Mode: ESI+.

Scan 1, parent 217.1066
# Top (> 70 %)
155.0701 [C8H11O3+ (loss of C2H6O2)]
# High (30–70 %)
111.0439 [C6H7O2+],173.0806 [C8H13O4+ (loss of C2H4O)],217.1065 [precursor]
# Mid (10–30 %)
83.0492 [C5H7O+]
# Low (≤ 10 %)
87.0439 [C4H7O2+],101.0595 [C5H9O2+],113.0598 [C6H9O2+],127.0750 [C7H11O2+ (loss of C3H6O3)],129.0544 [C6H9O3+ (loss of C4H8O2)],199.0961 [C10H15O4+ (loss of H2O)]
ID: The ion is C10H17O5+. (p = 0.99). RT = 2.2 min

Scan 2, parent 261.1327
# Top (> 70 %)
123.0802 [C8H11O+]
# High (30–70 %)
81.0699 [C6H9+],95.0854 [C7H11+],117.0545 [C5H9O3+],151.0752 [C9H11O2+],261.1326 [precursor]
# Mid (10–30 %)
79.0543 [C6H7+],105.0697 [C8H9+],127.0750 [C7H11O2+]
# Low (≤ 10 %)
133.0646 [C9H9O+],141.0908 [C8H13O2+],145.0856 [C7H13O3+],169.0855 [C9H13O3+ (loss of C3H8O3)],187.0962 [C9H15O4+ (loss of C3H6O2)]
ID: The ion is C12H21O6+. (p = 0.99). RT = 2.2 min

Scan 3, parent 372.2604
# Top (> 70 %)
89.0596 [C4H9O2+],133.0857
# High (30–70 %)
327.2009 [C14H31O8+ (loss of C2H7N)]
# Mid (10–30 %)
177.1119 [C8H17O4+],372.2593 [precursor]
# Low (≤ 10 %)
283.1743 [C12H27O7+ (loss of C4H11NO)]
ID: C16H38NO8+; most likely C16H34O8 as [M+NH4]+. No structure assigned. (p = 0.95). RT = 2.2 min.
Structure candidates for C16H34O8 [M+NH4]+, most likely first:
- CCOCCOCCOCCOCCOCCOCCOCCO 20%
- other 80%

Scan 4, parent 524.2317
# Top (> 70 %)
195.1012 [C11H15O3+]
# Mid (10–30 %)
163.0750 [C10H11O2+],167.0700 [C9H11O3+]
# Low (≤ 10 %)
107.0491 [C7H7O+],135.0803 [C9H11O+]
ID: C22H38NO13+; most likely C22H34O13 as [M+NH4]+. No structure assigned. (p = 0.99). RT = 2.2 min

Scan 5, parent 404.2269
# Top (> 70 %)
123.1166 [C9H15+]
# High (30–70 %)
85.0285 [C4H5O2+],87.0440 [C4H7O2+],207.1374 [C13H19O2+]
# Mid (10–30 %)
113.0596 [C6H9O2+],147.1165 [C11H15+],189.1272 [C13H17O+],225.1479 [C13H21O3+]
# Low (≤ 10 %)
89.0597 [C4H9O2+],95.0852 [C7H11+],104.1309,119.0860 [C9H11+],121.0638 [C8H9O+],125.0598 [C7H9O2+],131.0695 [C6H11O3+],133.0861,149.0956 [C10H13O+],151.1470 [C11H19+],197.9708,241.1664,301.9641,318.0309
ID: C19H34NO8+; most likely C19H30O8 as [M+NH4]+. No structure assigned. Likely class: Prenol lipids. (p = 0.95). RT = 2.3 min.
Structure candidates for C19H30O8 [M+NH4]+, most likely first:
- CC(=O)C=C(O)C1=C(C)CC(OC2OC(CO)C(O)C(O)C2O)CC1(C)C 23%
- CC(=O)C=CC12OC1(C)CC(OC1OC(CO)C(O)C(O)C1O)CC2(C)C 8%
- Sonchuionoside C, CC(=O)C=CC1=C(C)C(O)C(OC2OC(CO)C(O)C(O)C2O)CC1(C)C 6%
- Citroside A, CC(=O)C=C=C1C(C)(C)CC(O)CC1(C)OC1OC(CO)C(O)C(O)C1O 4%
- other 59%

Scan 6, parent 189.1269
# Top (> 70 %)
189.1270 [precursor]
# High (30–70 %)
171.1165 [C13H15+ (loss of H2O)]
# Mid (10–30 %)
145.1009 [C11H13+ (loss of C2H4O)],147.1165 [C11H15+ (loss of C2H2O)],156.0931 [C12H12+•],159.1166 [C12H15+ (loss of CH2O)]
# Low (≤ 10 %)
86.0963,105.0698 [C8H9+ (loss of C5H8O)],107.0853 [C8H11+ (loss of C5H6O)],119.0853 [C9H11+ (loss of C4H6O)],131.0854 [C10H11+ (loss of C3H6O)],133.1009,143.0853 [C11H11+ (loss of C2H6O)],147.0803 [C10H11O+ (loss of C3H6)],161.0957 [C11H13O+ (loss of C2H4)],174.1036
ID: The ion is C13H17O+. (p = 1.00). RT = 2.3 min

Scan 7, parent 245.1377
# Top (> 70 %)
167.1063 [C10H15O2+ (loss of C2H6O3)],209.1168 [C12H17O3+ (loss of 2 H2O)]
# High (30–70 %)
81.0699 [C6H9+],101.0595 [C5H9O2+],163.1115 [C11H15O+ (loss of CH6O4)],179.1063 [C11H15O2+ (loss of CH6O3)],197.1167 [C11H17O3+ (loss of CH4O2)]
# Mid (10–30 %)
83.0491 [C5H7O+],107.0853 [C8H11+],111.0802 [C7H11O+],119.0852 [C9H11+],121.1010 [C9H13+],129.0543 [C6H9O3+],137.0959 [C9H13O+],139.0750 [C8H11O2+],145.1007 [C11H13+],149.0958 [C10H13O+ (loss of C2H8O4)],151.1115 [C10H15O+ (loss of C2H6O4)],181.1222 [C11H17O2+ (loss of CH2O2 + H2O)],191.1062 [C12H15O2+ (loss of 3 H2O)],245.1369 [precursor]
# Low (≤ 10 %)
79.0542 [C6H7+],93.0698 [C7H9+],97.0646 [C6H9O+],99.0438 [C5H7O2+],121.0647 [C8H9O+],153.0908 [C9H13O2+ (loss of C3H8O3)],227.1265 [C12H19O4+ (loss of H2O)]
ID: The ion is C12H21O5+. (p = 1.00). RT = 2.3 min

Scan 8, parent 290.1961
# Top (> 70 %)
130.0497 [C5H8NO3+]
# High (30–70 %)
176.0550 [C6H10NO5+],230.1388 [C11H20NO4+ (loss of C3H8O)]
# Mid (10–30 %)
84.0443 [C4H6NO+],86.0237 [C3H4NO2+],132.0292 [C4H6NO4+],152.0787,184.1329 [C10H18NO2+],290.1956 [precursor]
# Low (≤ 10 %)
96.0077 [C4H2NO2+],123.0799 [C8H11O+],180.0729,183.1015,195.0997,198.1470,212.1274 [C11H18NO3+ (loss of C3H10O2)],237.1093,244.1533 [C12H22NO4+ (loss of C2H6O)]
ID: C14H28NO5+; most likely C14H27NO5 as [M+H]+. No structure assigned. (p = 0.90). RT = 2.3 min

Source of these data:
Source given for the study: Homo sapiens
Mass spectrometer: Q Exactive
Setting: house
Material: surface swab
Extract: ethanol
Dataset: Homechem LCMS data
Keywords: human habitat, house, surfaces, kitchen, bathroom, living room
